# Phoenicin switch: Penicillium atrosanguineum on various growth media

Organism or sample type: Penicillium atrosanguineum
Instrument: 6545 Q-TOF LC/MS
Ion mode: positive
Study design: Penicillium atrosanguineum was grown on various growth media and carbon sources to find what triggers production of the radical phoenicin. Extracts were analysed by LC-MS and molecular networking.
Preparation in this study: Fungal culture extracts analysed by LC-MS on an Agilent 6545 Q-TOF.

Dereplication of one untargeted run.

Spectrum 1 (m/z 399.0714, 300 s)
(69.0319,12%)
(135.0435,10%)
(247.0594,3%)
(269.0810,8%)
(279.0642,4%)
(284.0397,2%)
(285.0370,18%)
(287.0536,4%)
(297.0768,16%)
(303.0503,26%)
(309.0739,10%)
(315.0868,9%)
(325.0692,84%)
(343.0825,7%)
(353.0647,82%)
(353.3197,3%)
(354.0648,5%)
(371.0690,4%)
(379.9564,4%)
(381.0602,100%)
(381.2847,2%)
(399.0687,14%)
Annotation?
Tentative composition C20H15O9+. Confidence 0.87.

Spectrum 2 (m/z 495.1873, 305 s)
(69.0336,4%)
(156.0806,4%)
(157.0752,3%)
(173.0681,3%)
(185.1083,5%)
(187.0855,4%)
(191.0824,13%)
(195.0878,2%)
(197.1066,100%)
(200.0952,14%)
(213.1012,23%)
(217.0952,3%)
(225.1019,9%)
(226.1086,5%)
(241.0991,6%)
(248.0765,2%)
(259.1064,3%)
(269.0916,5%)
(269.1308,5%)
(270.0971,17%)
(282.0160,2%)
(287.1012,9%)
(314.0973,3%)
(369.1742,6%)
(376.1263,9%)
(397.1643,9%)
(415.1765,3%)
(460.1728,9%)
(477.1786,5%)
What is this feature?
Fragment formulas: 213.1012 C13H13N2O+, 197.1066 C13H13N2+. Ion C25H27N4O7+, likely [M+H]+ of C25H26N4O7; structure open. Confidence 0.93.
Structure candidates for C25H26N4O7 [M+H]+, most likely first: CC(O)c1nc2ccccc2c(=O)n1C(CC1(O)c2ccccc2N2C(=O)C(C)(C)N(O)C21)C(=O)O (in silico), p=19%; other, p=81%

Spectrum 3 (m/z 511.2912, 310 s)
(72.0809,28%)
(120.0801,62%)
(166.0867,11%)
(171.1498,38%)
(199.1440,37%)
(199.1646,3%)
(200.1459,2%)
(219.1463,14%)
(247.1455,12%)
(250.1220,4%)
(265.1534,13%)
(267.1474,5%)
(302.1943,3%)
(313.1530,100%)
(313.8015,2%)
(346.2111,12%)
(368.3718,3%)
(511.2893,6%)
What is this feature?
Ion C28H39N4O5+, likely [M+H]+ of C28H38N4O5; structure open. Confidence 1.00.
Structure candidates for C28H38N4O5 [M+H]+, most likely first: CC(C)C(N)C(=O)NC(C(=O)NC(Cc1ccccc1)C(=O)NC(Cc1ccccc1)C(=O)O)C(C)C (in silico), p=20%; Bilaid A, CC(C)C(NC(=O)C(N)Cc1ccccc1)C(=O)NC(C(=O)NC(Cc1ccccc1)C(=O)O)C(C)C, p=3%; other, p=77%

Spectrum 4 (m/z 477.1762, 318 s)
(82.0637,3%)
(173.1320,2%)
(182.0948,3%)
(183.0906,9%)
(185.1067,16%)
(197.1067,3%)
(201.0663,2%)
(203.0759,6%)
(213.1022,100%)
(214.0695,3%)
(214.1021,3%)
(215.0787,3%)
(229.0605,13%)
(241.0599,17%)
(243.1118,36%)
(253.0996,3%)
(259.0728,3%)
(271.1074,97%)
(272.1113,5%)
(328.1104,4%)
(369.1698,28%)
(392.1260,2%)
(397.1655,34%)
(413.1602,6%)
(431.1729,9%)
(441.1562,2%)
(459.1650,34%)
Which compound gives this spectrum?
Ion C25H25N4O6+, likely [M+H]+ of C25H24N4O6; structure open. Likely class: Carboxylic acids and derivatives. Confidence 0.99.
Structure candidates for C25H24N4O6 [M+H]+, most likely first: CC(=O)c1nc2ccccc2c(=O)n1C(CC1(O)c2ccccc2N2C(=O)C(C)(C)NC21)C(=O)O, p=23%; other, p=77%

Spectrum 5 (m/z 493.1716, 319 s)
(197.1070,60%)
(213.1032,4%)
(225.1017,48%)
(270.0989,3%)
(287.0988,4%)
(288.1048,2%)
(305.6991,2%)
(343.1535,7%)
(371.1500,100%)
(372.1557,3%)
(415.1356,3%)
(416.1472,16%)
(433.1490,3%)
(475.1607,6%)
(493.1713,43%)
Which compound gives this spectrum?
Assigned ions: 475.1607 C25H23N4O6+, 225.1017 C14H13N2O+, 197.1070 C13H13N2+. Ion C25H25N4O7+, likely [M+H]+ of C25H24N4O7; structure open. Likely class: Carboxylic acids and derivatives. Confidence 1.00.
Structure candidates for C25H24N4O7 [M+H]+, most likely first: CC(=O)OC1(CC(C(=O)O)n2cnc3ccccc3c2=O)c2ccccc2N2C(=O)C(C)(C)N(O)C21 (in silico), p=15%; CC(=O)ON1C2N(C(=O)C1(C)C)c1ccccc1C2(O)CC(C(=O)O)n1cnc2ccccc2c1=O (in silico), p=6%; other, p=79%

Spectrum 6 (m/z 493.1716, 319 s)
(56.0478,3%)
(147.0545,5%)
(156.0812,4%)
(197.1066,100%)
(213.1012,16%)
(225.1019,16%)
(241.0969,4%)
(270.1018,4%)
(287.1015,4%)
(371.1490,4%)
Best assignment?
Ion C25H25N4O7+, likely [M+H]+ of C25H24N4O7; structure open. Confidence 0.99.
Structure candidates for C25H24N4O7 [M+H]+, most likely first: CC(=O)OC1(CC(C(=O)O)n2cnc3ccccc3c2=O)c2ccccc2N2C(=O)C(C)(C)N(O)C21 (in silico), p=13%; CC(=O)ON1C2N(C(=O)C1(C)C)c1ccccc1C2(O)CC(C(=O)O)n1cnc2ccccc2c1=O (in silico), p=5%; other, p=82%

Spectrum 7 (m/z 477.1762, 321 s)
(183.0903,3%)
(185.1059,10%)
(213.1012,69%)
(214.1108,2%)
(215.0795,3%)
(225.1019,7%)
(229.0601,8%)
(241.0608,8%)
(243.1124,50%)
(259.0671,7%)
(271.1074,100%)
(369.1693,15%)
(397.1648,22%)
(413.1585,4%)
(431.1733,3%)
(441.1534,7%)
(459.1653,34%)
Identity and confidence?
Ion C25H25N4O6+, likely [M+H]+ of C25H24N4O6; structure open. Confidence 0.99.
Structure candidates for C25H24N4O6 [M+H]+, most likely first: CC(=O)c1nc2ccccc2c(=O)n1C(CC1(O)c2ccccc2N2C(=O)C(C)(C)NC21)C(=O)O, p=23%; other, p=77%

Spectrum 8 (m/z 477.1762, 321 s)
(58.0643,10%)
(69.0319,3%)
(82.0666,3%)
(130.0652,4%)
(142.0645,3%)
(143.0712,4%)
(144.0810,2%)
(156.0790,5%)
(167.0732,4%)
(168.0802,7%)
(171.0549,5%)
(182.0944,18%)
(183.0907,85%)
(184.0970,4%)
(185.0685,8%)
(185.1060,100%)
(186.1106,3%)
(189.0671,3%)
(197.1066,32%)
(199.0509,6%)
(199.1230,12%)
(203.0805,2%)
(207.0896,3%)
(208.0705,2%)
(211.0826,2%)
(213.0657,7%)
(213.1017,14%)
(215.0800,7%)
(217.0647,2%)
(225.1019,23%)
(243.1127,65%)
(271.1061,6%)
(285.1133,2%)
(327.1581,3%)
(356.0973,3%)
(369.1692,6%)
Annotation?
Main product ions: 243.1127 C14H15N2O2+, 197.1066 C13H13N2+, 185.1060 C12H13N2+, 183.0907 C12H11N2+. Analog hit: Tryptoquivaline Q | CC1(C)NC2N(C1=O)c1ccccc1C2(O)CC(C(=O)O)n1cnc2ccccc2c1=O | [M+H]+ | delta +42.0106 | +C2H2O. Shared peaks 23, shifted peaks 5. Likely C25H24N4O6, observed as [M+H]+. The formula is firmer than the structure.

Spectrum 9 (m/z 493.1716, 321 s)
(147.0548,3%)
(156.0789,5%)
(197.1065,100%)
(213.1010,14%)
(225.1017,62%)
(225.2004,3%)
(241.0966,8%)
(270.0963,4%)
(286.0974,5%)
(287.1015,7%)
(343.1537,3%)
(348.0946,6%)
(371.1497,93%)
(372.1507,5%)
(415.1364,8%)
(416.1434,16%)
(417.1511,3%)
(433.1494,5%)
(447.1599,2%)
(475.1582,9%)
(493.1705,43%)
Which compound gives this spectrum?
Ion C25H25N4O7+, likely [M+H]+ of C25H24N4O7; structure open. Likely class: Carboxylic acids and derivatives. Confidence 0.99.
Structure candidates for C25H24N4O7 [M+H]+, most likely first: CC(=O)OC1(CC(C(=O)O)n2cnc3ccccc3c2=O)c2ccccc2N2C(=O)C(C)(C)N(O)C21 (in silico), p=15%; CC(=O)ON1C2N(C(=O)C1(C)C)c1ccccc1C2(O)CC(C(=O)O)n1cnc2ccccc2c1=O (in silico), p=6%; other, p=79%

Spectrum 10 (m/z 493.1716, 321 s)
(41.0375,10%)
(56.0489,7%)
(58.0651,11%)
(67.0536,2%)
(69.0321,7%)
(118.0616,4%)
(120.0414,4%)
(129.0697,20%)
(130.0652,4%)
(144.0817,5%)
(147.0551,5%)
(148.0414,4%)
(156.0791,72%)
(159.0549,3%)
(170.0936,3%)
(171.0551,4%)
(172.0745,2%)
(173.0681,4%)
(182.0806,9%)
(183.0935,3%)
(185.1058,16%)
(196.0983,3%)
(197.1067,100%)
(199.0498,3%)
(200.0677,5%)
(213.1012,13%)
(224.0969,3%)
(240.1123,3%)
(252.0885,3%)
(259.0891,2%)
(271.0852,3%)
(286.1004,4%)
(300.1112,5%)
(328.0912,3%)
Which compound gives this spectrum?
Ion C25H25N4O7+, likely [M+H]+ of C25H24N4O7; structure open. Confidence 0.90.

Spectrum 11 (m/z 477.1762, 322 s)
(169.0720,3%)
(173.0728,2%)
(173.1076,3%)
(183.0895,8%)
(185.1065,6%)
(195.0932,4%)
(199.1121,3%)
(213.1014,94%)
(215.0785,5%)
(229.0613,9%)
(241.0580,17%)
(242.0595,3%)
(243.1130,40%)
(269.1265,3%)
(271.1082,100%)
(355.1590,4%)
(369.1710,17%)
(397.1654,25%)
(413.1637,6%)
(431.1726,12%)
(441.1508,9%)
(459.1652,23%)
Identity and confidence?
Fragments: 459.1652 C25H23N4O5+, 271.1082 C15H15N2O3+, 243.1130 C14H15N2O2+, 213.1014 C13H13N2O+. Ion C25H25N4O6+, likely [M+H]+ of C25H24N4O6; structure open. Confidence 0.99.
Structure candidates for C25H24N4O6 [M+H]+, most likely first: CC(=O)c1nc2ccccc2c(=O)n1C(CC1(O)c2ccccc2N2C(=O)C(C)(C)NC21)C(=O)O, p=23%; other, p=77%

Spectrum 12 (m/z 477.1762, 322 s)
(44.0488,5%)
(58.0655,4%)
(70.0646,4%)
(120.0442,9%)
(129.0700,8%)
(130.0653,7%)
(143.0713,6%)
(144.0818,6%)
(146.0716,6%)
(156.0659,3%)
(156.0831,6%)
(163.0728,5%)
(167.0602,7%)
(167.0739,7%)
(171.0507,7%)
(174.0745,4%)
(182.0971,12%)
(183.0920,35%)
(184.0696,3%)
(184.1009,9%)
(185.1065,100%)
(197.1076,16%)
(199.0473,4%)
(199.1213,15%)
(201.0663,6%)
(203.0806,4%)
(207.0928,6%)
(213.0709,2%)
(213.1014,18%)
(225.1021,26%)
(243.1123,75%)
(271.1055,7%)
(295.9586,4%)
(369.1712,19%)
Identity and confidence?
Ion C25H25N4O6+, likely [M+H]+ of C25H24N4O6; structure open. Confidence 0.91.
Structure candidates for C25H24N4O6 [M+H]+, most likely first: CC(=O)c1nc2ccccc2c(=O)n1C(CC1(O)c2ccccc2N2C(=O)C(C)(C)NC21)C(=O)O, p=17%; other, p=83%

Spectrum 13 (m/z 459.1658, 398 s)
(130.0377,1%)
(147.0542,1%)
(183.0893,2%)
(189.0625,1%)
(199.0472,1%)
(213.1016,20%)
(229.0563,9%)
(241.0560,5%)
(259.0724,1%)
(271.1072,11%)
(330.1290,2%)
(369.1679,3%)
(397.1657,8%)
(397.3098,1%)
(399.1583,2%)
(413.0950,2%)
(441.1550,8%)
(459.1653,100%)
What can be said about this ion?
Composition C25H23N4O5+; not identified further. Confidence 0.99.
Structure candidates, most likely first: CC(=O)c1nc2ccccc2c(=O)n1C1CC2(OC1=O)c1ccccc1N1C(=O)C(C)(C)NC12 as [M+H]+, p=7%; CC(=O)c1nc2ccccc2c(=O)n1C(CC1(O)c2ccccc2N2C(=O)C(C)(C)NC21)C(=O)O as [M+H-H2O]+, p=4%; other, p=89%

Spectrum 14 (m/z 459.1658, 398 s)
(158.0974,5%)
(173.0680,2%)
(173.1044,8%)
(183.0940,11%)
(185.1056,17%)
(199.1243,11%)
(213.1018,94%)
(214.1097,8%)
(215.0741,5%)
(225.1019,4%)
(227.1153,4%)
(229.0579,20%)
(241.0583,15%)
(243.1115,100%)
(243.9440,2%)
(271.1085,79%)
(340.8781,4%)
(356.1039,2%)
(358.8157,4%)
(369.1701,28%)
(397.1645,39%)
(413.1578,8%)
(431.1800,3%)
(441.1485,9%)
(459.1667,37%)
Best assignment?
Composition C25H23N4O5+; not identified further. Confidence 0.99.
Structure candidates, most likely first: CC(=O)c1nc2ccccc2c(=O)n1C1CC2(OC1=O)c1ccccc1N1C(=O)C(C)(C)NC12 as [M+H]+, p=8%; CC(=O)c1nc2ccccc2c(=O)n1C(CC1(O)c2ccccc2N2C(=O)C(C)(C)NC21)C(=O)O as [M+H-H2O]+, p=4%; other, p=88%

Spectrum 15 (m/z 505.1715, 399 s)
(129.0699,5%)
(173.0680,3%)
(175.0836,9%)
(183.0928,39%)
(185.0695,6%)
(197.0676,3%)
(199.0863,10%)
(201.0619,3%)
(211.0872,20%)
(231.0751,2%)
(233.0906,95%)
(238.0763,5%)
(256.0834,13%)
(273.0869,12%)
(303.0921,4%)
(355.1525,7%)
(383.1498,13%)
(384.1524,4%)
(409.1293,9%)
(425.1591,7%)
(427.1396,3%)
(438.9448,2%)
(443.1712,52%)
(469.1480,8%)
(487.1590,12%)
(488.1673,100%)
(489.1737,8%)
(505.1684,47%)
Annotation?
Ion C26H25N4O7+, likely [M+H]+ of C26H24N4O7; structure open. Confidence 0.95.
Structure candidates for C26H24N4O7 [M+H]+, most likely first: Tryptoquialanine B, CC(=O)OC(C)c1nc2ccccc2c(=O)n1C1CC2(OC1=O)c1ccccc1N1C(=O)C(C)N(O)C12, p=17%; other, p=83%

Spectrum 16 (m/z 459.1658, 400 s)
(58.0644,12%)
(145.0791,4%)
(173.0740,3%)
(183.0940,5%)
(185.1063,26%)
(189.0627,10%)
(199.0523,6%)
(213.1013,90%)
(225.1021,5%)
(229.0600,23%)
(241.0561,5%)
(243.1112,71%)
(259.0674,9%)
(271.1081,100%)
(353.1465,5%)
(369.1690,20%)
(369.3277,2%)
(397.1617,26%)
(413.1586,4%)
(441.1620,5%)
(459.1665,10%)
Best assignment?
Main product ions: 369.1690 C23H21N4O+, 271.1081 C15H15N2O3+, 243.1112 C14H15N2O2+, 229.0600 C12H9N2O3+, 213.1013 C13H13N2O+, 185.1063 C12H13N2+. Composition C25H23N4O5+; not identified further. Confidence 0.99.
Structure candidates, most likely first: CC(=O)c1nc2ccccc2c(=O)n1C1CC2(OC1=O)c1ccccc1N1C(=O)C(C)(C)NC12 as [M+H]+, p=8%; CC(=O)c1nc2ccccc2c(=O)n1C(CC1(O)c2ccccc2N2C(=O)C(C)(C)NC21)C(=O)O as [M+H-H2O]+, p=4%; other, p=88%

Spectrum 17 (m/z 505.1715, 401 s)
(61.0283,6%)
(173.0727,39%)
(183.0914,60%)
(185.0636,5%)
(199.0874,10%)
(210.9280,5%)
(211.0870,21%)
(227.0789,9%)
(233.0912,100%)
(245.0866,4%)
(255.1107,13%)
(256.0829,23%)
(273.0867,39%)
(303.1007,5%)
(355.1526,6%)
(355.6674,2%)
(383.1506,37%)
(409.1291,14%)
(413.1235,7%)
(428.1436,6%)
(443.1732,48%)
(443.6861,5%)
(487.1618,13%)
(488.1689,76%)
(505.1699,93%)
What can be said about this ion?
Peaks explained: 233.0912 C12H13N2O3+, 183.0914 C12H11N2+. Ion C26H25N4O7+, likely [M+H]+ of C26H24N4O7; structure open. Confidence 0.94.
Structure candidates for C26H24N4O7 [M+H]+, most likely first: Tryptoquialanine B, CC(=O)OC(C)c1nc2ccccc2c(=O)n1C1CC2(OC1=O)c1ccccc1N1C(=O)C(C)N(O)C12, p=17%; other, p=83%

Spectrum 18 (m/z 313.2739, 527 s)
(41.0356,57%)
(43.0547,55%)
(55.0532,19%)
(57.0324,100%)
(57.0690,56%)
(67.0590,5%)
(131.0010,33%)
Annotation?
Composition C19H37O3+; not identified further. Confidence 0.99.
